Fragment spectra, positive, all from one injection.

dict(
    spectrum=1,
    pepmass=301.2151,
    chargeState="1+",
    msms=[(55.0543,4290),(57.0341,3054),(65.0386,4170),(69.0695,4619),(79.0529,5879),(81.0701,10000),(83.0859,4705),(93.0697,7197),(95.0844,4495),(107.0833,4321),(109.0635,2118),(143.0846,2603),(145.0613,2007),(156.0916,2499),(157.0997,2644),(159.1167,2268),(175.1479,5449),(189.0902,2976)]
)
Ion formula C20H29O2+; adduct and structure open. It comes off at 1137 s.
Peak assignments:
  m/z 189.0902 C12H13O2+ loss of C8H16
  m/z 175.1479 C13H19+ loss of C7H10O2
  m/z 159.1167 C12H15+ loss of C8H14O2
  m/z 143.0846 C11H11+ loss of C9H18O2
  m/z 93.0697 C7H9+
  m/z 83.0859 C6H11+
  m/z 81.0701 C6H9+
  m/z 69.0695 C5H9+
  m/z 65.0386 C5H5+
  m/z 57.0341 C3H5O+
  m/z 55.0543 C4H7+

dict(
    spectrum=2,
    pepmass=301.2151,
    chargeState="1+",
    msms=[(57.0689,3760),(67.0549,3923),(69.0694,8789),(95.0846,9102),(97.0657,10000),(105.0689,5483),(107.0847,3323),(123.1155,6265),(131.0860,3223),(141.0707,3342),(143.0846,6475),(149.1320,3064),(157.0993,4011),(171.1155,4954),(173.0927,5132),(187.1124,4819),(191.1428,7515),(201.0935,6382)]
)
Ion formula C20H29O2+; adduct and structure open. It comes off at 1113 s.
Peak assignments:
  m/z 191.1428 C13H19O+ loss of C7H10O
  m/z 187.1124 C13H15O+ loss of C7H14O
  m/z 149.1320 C11H17+ loss of C9H12O2
  m/z 141.0707 C11H9+ loss of C9H20O2
  m/z 131.0860 C10H11+ loss of C10H18O2
  m/z 107.0847 C8H11+ loss of C12H18O2
  m/z 97.0657 C6H9O+
  m/z 95.0846 C7H11+
  m/z 69.0694 C5H9+
  m/z 67.0549 C5H7+
  m/z 57.0689 C4H9+

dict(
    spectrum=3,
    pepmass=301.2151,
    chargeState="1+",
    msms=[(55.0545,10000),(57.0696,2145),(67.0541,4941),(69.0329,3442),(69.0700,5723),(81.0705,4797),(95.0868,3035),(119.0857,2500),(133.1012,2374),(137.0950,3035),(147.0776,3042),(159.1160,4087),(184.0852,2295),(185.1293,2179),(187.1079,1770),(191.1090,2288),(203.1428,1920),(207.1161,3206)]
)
Ion formula C20H29O2+; adduct and structure open. It comes off at 1140 s.
Peak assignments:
  m/z 203.1428 C14H19O+ loss of C6H10O
  m/z 159.1160 C12H15+ loss of C8H14O2
  m/z 133.1012 C10H13+ loss of C10H16O2
  m/z 119.0857 C9H11+ loss of C11H18O2
  m/z 81.0705 C6H9+
  m/z 69.0700 C5H9+
  m/z 69.0329 C4H5O+
  m/z 67.0541 C5H7+
  m/z 57.0696 C4H9+
  m/z 55.0545 C4H7+

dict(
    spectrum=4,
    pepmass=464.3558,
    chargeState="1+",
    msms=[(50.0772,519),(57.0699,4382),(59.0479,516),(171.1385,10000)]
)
Best structure, with high confidence: Tetraethylene glycol di(2-ethylhexanoate), CCCCC(CC)C(=O)OCCOCCOCCOCCOC(=O)C(CC)CCCC (C24H46O7, [M+NH4]+). Class: Fatty Acyls. It comes off at 1119 s.
Peak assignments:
  m/z 171.1385 C10H19O2+ (piece *CCOC(=O)C(CC)CCCC)
  m/z 57.0699 C4H9+ (piece *CCCC)
Possible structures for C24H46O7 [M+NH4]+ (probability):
  Tetraethylene glycol di(2-ethylhexanoate), CCCCC(CC)C(=O)OCCOCCOCCOCCOC(=O)C(CC)CCCC (0.90)
  other (0.10)

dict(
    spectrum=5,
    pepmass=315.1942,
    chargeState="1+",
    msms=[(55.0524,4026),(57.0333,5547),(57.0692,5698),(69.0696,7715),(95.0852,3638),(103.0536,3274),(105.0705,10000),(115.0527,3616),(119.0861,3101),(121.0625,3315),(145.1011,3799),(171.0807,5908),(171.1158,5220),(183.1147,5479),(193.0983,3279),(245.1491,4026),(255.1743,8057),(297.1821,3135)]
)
Ion formula C20H27O3+; adduct and structure open. It comes off at 1134 s.
Peak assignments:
  m/z 255.1743 C18H23O+ loss of C2H4O2
  m/z 171.0807 C12H11O+ loss of C8H16O2
  m/z 145.1011 C11H13+ loss of C9H14O3
  m/z 119.0861 C9H11+ loss of C11H16O3
  m/z 105.0705 C8H9+
  m/z 103.0536 C8H7+
  m/z 95.0852 C7H11+
  m/z 69.0696 C5H9+
  m/z 57.0692 C4H9+
  m/z 57.0333 C3H5O+
Possible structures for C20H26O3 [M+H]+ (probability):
  Jolkinolide A, CC1=C2C(=CC3C4(C)CCCC(C)(C)C4CCC34OC24)OC1=O (0.10)
  other (0.90)

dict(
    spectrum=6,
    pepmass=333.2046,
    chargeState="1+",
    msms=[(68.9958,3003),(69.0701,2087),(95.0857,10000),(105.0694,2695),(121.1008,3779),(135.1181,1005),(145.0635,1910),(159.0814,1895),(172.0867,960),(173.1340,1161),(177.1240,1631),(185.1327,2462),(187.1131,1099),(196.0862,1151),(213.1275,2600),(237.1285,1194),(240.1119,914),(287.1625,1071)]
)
Ion formula C20H29O4+; adduct and structure open. It comes off at 1124 s.
Peak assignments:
  m/z 237.1285 C17H17O+ loss of C3H12O3
  m/z 213.1275 C15H17O+ loss of C5H12O3
  m/z 185.1327 C14H17+ loss of C6H12O4
  m/z 159.0814 C11H11O+ loss of C9H18O3
  m/z 105.0694 C8H9+
  m/z 95.0857 C7H11+
  m/z 69.0701 C5H9+

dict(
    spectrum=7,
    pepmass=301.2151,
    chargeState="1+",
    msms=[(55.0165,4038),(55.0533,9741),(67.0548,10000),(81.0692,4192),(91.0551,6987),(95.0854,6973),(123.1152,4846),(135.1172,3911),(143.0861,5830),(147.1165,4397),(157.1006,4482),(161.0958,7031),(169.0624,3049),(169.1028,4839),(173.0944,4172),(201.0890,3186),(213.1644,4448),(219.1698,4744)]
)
Ion formula C20H29O2+; adduct and structure open. It comes off at 1136 s.
Peak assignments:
  m/z 213.1644 C16H21+ loss of C4H8O2
  m/z 161.0958 C11H13O+ loss of C9H16O
  m/z 157.1006 C12H13+ loss of C8H16O2
  m/z 147.1165 C11H15+ loss of C9H14O2
  m/z 143.0861 C11H11+ loss of C9H18O2
  m/z 135.1172 C10H15+ loss of C10H14O2
  m/z 95.0854 C7H11+
  m/z 91.0551 C7H7+
  m/z 81.0692 C6H9+
  m/z 67.0548 C5H7+
  m/z 55.0533 C4H7+

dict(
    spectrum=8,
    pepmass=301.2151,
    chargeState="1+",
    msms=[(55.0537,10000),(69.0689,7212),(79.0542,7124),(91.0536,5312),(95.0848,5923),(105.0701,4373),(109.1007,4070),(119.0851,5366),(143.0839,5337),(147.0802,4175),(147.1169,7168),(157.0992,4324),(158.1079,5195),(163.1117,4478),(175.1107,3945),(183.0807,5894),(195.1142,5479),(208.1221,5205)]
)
Ion formula C20H29O2+; adduct and structure open. It comes off at 1114 s.
Peak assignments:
  m/z 163.1117 C11H15O+ loss of C9H14O
  m/z 147.1169 C11H15+ loss of C9H14O2
  m/z 147.0802 C10H11O+ loss of C10H18O
  m/z 119.0851 C9H11+ loss of C11H18O2
  m/z 109.1007 C8H13+ loss of C12H16O2
  m/z 105.0701 C8H9+ loss of C12H20O2
  m/z 95.0848 C7H11+
  m/z 91.0536 C7H7+
  m/z 79.0542 C6H7+
  m/z 55.0537 C4H7+

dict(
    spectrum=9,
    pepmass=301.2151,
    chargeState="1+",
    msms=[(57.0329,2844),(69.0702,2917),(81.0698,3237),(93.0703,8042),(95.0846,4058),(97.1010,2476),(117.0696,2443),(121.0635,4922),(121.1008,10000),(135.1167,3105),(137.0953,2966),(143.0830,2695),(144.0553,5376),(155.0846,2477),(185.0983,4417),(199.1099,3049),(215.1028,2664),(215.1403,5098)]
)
Ion formula C20H29O2+; adduct and structure open. It comes off at 1118 s.
Peak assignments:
  m/z 137.0953 C9H13O+ loss of C11H16O
  m/z 135.1167 C10H15+ loss of C10H14O2
  m/z 117.0696 C9H9+ loss of C11H20O2
  m/z 97.1010 C7H13+
  m/z 95.0846 C7H11+
  m/z 93.0703 C7H9+
  m/z 81.0698 C6H9+
  m/z 69.0702 C5H9+
  m/z 57.0329 C3H5O+
Possible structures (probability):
  Etynodiol, C#CC1(O)CCC2C3CCC4=CC(O)CCC4C3CCC21C as [M+H]+ (0.05)
  C=C1CCC2C(C)(CO)CCCC2(C)C1CCC1=CCOC1=O as [M+H-H2O]+ (0.04)
  other (0.91)

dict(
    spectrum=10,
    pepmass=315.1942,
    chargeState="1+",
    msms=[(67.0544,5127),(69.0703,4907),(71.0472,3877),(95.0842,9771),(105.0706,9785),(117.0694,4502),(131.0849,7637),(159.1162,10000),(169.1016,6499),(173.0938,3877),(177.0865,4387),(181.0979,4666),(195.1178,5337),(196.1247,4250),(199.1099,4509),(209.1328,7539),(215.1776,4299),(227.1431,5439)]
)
Ion formula C20H27O3+; adduct and structure open. It comes off at 1125 s.
Peak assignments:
  m/z 227.1431 C16H19O+ loss of C4H8O2
  m/z 209.1328 C16H17+ loss of C4H10O3
  m/z 196.1247 C15H16+•
  m/z 195.1178 C15H15+ loss of C5H12O3
  m/z 169.1016 C13H13+ loss of C7H14O3
  m/z 159.1162 C12H15+ loss of C8H12O3
  m/z 131.0849 C10H11+ loss of C10H16O3
  m/z 117.0694 C9H9+ loss of C11H18O3
  m/z 105.0706 C8H9+
  m/z 69.0703 C5H9+
  m/z 67.0544 C5H7+
Possible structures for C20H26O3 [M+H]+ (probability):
  4-Oxoretinoic acid, CC(C=CC1=C(C)C(=O)CCC1(C)C)=CC=CC(C)=CC(=O)O (0.10)
  other (0.90)

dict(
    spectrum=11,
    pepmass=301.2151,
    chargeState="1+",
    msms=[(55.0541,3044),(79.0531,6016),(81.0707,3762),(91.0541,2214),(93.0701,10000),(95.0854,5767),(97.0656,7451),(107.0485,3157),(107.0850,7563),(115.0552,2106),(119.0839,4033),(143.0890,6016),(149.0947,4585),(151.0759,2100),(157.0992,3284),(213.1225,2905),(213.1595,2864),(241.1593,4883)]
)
Ion formula C20H29O2+; adduct and structure open. It comes off at 1117 s.
Peak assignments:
  m/z 241.1593 C17H21O+ loss of C3H8O
  m/z 151.0759 C9H11O2+ loss of C11H18
  m/z 115.0552 C9H7+ loss of C11H22O2
  m/z 107.0850 C8H11+ loss of C12H18O2
  m/z 107.0485 C7H7O+ loss of C13H22O
  m/z 97.0656 C6H9O+
  m/z 95.0854 C7H11+
  m/z 93.0701 C7H9+
  m/z 91.0541 C7H7+
  m/z 81.0707 C6H9+
  m/z 55.0541 C4H7+
Possible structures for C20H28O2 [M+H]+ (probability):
  Etynodiol, C#CC1(O)CCC2C3CCC4=CC(O)CCC4C3CCC21C (0.23)
  other (0.77)

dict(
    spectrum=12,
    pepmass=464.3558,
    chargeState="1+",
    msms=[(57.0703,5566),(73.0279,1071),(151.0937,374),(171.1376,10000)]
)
Best structure, with high confidence: Tetraethylene glycol di(2-ethylhexanoate), CCCCC(CC)C(=O)OCCOCCOCCOCCOC(=O)C(CC)CCCC (C24H46O7, [M+NH4]+). Class: Fatty Acyls. It comes off at 1126 s.
Peak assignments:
  m/z 171.1376 C10H19O2+ (piece *CCOC(=O)C(CC)CCCC)
  m/z 73.0279 C3H5O2+
  m/z 57.0703 C4H9+ (piece *CCCC)
Possible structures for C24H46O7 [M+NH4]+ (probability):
  Tetraethylene glycol di(2-ethylhexanoate), CCCCC(CC)C(=O)OCCOCCOCCOCCOC(=O)C(CC)CCCC (0.91)
  other (0.09)

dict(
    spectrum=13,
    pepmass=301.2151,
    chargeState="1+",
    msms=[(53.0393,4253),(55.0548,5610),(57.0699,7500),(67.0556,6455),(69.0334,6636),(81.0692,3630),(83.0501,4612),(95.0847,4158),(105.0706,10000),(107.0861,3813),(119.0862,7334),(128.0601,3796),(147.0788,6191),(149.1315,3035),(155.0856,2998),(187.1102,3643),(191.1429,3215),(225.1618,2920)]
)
Ion formula C20H29O2+; adduct and structure open. It comes off at 1152 s.
Peak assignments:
  m/z 191.1429 C13H19O+ loss of C7H10O
  m/z 155.0856 C12H11+ loss of C8H18O2
  m/z 119.0862 C9H11+ loss of C11H18O2
  m/z 107.0861 C8H11+ loss of C12H18O2
  m/z 105.0706 C8H9+ loss of C12H20O2
  m/z 95.0847 C7H11+
  m/z 83.0501 C5H7O+
  m/z 81.0692 C6H9+
  m/z 69.0334 C4H5O+
  m/z 57.0699 C4H9+
  m/z 55.0548 C4H7+
  m/z 53.0393 C4H5+

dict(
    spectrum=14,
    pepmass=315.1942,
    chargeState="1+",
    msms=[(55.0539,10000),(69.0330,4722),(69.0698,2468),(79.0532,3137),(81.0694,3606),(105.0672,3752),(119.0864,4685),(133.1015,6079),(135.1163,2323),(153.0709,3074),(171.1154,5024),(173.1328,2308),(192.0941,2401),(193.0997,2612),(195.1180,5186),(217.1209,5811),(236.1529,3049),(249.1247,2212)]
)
Ion formula C20H27O3+; adduct and structure open. It comes off at 1113 s.
Peak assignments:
  m/z 173.1328 C13H17+ loss of C7H10O3
  m/z 153.0709 C12H9+ loss of C8H18O3
  m/z 135.1163 C10H15+ loss of C10H12O3
  m/z 133.1015 C10H13+ loss of C10H14O3
  m/z 119.0864 C9H11+ loss of C11H16O3
  m/z 81.0694 C6H9+
  m/z 69.0698 C5H9+
  m/z 69.0330 C4H5O+
  m/z 55.0539 C4H7+

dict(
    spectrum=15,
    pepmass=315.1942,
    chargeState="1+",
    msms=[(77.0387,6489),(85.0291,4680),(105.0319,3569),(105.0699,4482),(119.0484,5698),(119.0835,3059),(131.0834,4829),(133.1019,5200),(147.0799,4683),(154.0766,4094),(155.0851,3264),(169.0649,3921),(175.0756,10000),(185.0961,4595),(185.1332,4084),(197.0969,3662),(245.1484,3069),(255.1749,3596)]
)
Ion formula C20H27O3+; adduct and structure open. It comes off at 1156 s.
Peak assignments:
  m/z 255.1749 C18H23O+ loss of C2H4O2
  m/z 197.0969 C14H13O+ loss of C6H14O2
  m/z 185.1332 C14H17+ loss of C6H10O3
  m/z 185.0961 C13H13O+ loss of C7H14O2
  m/z 175.0756 C11H11O2+ loss of C9H16O
  m/z 169.0649 C12H9O+ loss of C8H18O2
  m/z 155.0851 C12H11+ loss of C8H16O3
  m/z 147.0799 C10H11O+ loss of C10H16O2
  m/z 133.1019 C10H13+ loss of C10H14O3
  m/z 119.0484 C8H7O+ loss of C12H20O2
  m/z 105.0699 C8H9+
  m/z 85.0291 C4H5O2+
  m/z 77.0387 C6H5+

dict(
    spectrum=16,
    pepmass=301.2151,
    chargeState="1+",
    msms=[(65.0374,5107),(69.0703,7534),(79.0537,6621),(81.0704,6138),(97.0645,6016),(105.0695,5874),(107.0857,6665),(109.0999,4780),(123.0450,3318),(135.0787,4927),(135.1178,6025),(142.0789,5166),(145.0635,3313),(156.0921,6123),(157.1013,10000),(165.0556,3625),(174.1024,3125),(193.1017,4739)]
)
Ion formula C20H29O2+; adduct and structure open. It comes off at 1151 s.
Peak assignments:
  m/z 157.1013 C12H13+ loss of C8H16O2
  m/z 135.1178 C10H15+ loss of C10H14O2
  m/z 123.0450 C7H7O2+ loss of C13H22
  m/z 107.0857 C8H11+ loss of C12H18O2
  m/z 105.0695 C8H9+ loss of C12H20O2
  m/z 97.0645 C6H9O+
  m/z 81.0704 C6H9+
  m/z 79.0537 C6H7+
  m/z 69.0703 C5H9+

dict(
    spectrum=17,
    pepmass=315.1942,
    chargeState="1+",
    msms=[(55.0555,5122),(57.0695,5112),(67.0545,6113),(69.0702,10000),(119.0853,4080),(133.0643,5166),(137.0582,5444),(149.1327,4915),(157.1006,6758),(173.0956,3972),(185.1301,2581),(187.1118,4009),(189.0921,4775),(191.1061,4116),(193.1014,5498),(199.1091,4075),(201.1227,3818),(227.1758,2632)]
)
Ion formula C20H27O3+; adduct and structure open. It comes off at 1121 s.
Peak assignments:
  m/z 191.1061 C12H15O2+ loss of C8H12O
  m/z 189.0921 C12H13O2+ loss of C8H14O
  m/z 187.1118 C13H15O+ loss of C7H12O2
  m/z 173.0956 C12H13O+ loss of C8H14O2
  m/z 157.1006 C12H13+ loss of C8H14O3
  m/z 149.1327 C11H17+ loss of C9H10O3
  m/z 133.0643 C9H9O+ loss of C11H18O2
  m/z 119.0853 C9H11+ loss of C11H16O3
  m/z 69.0702 C5H9+
  m/z 67.0545 C5H7+
  m/z 57.0695 C4H9+

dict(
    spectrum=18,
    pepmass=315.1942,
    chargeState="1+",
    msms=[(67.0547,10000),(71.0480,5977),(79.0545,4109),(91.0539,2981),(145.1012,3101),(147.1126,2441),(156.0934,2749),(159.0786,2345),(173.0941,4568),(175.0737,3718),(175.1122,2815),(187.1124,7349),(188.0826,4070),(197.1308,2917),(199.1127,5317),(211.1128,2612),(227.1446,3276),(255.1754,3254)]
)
Ion formula C20H27O3+; adduct and structure open. It comes off at 1133 s.
Peak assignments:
  m/z 255.1754 C18H23O+ loss of C2H4O2
  m/z 211.1128 C15H15O+ loss of C5H12O2
  m/z 199.1127 C14H15O+ loss of C6H12O2
  m/z 188.0826 C12H12O2+•
  m/z 187.1124 C13H15O+ loss of C7H12O2
  m/z 175.1122 C12H15O+ loss of C8H12O2
  m/z 156.0934 C12H12+•
  m/z 145.1012 C11H13+ loss of C9H14O3
  m/z 91.0539 C7H7+
  m/z 79.0545 C6H7+
  m/z 67.0547 C5H7+

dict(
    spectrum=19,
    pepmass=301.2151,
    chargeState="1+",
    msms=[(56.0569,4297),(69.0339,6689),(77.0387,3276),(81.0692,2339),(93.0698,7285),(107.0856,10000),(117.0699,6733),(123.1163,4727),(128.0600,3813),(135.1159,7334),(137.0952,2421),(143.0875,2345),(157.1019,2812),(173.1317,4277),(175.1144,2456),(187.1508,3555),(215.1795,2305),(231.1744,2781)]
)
Ion formula C20H29O2+; adduct and structure open. It comes off at 1134 s.
Peak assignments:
  m/z 231.1744 C16H23O+ loss of C4H6O
  m/z 215.1795 C16H23+ loss of C4H6O2
  m/z 173.1317 C13H17+ loss of C7H12O2
  m/z 157.1019 C12H13+ loss of C8H16O2
  m/z 123.1163 C9H15+ loss of C11H14O2
  m/z 117.0699 C9H9+ loss of C11H20O2
  m/z 107.0856 C8H11+ loss of C12H18O2
  m/z 93.0698 C7H9+
  m/z 81.0692 C6H9+
  m/z 77.0387 C6H5+
  m/z 69.0339 C4H5O+

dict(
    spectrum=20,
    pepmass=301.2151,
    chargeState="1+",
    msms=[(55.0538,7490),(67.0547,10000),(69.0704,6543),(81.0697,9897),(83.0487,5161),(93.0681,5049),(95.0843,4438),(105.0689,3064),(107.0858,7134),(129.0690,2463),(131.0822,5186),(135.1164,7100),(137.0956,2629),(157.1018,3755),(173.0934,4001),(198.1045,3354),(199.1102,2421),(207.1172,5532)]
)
Ion formula C20H29O2+; adduct and structure open. It comes off at 1119 s.
Peak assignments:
  m/z 198.1045 C14H14O+•
  m/z 157.1018 C12H13+ loss of C8H16O2
  m/z 137.0956 C9H13O+ loss of C11H16O
  m/z 135.1164 C10H15+ loss of C10H14O2
  m/z 129.0690 C10H9+ loss of C10H20O2
  m/z 107.0858 C8H11+ loss of C12H18O2
  m/z 83.0487 C5H7O+
  m/z 81.0697 C6H9+
  m/z 69.0704 C5H9+
  m/z 67.0547 C5H7+
  m/z 55.0538 C4H7+

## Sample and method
Source: Sandwithia guyanensis
Mass spectrometer: 6520 Quadrupole Time-of-Flight LC/MS
Preparation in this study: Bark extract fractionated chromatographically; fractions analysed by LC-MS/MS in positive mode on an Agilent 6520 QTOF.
Study design: Untargeted LC-MS/MS profiling of a Sandwithia guyanensis bark extract and its chromatographic fractions. The runs are fractions of one extract, so no group comparison is designed.
Fraction: F6
Material: bark
Project: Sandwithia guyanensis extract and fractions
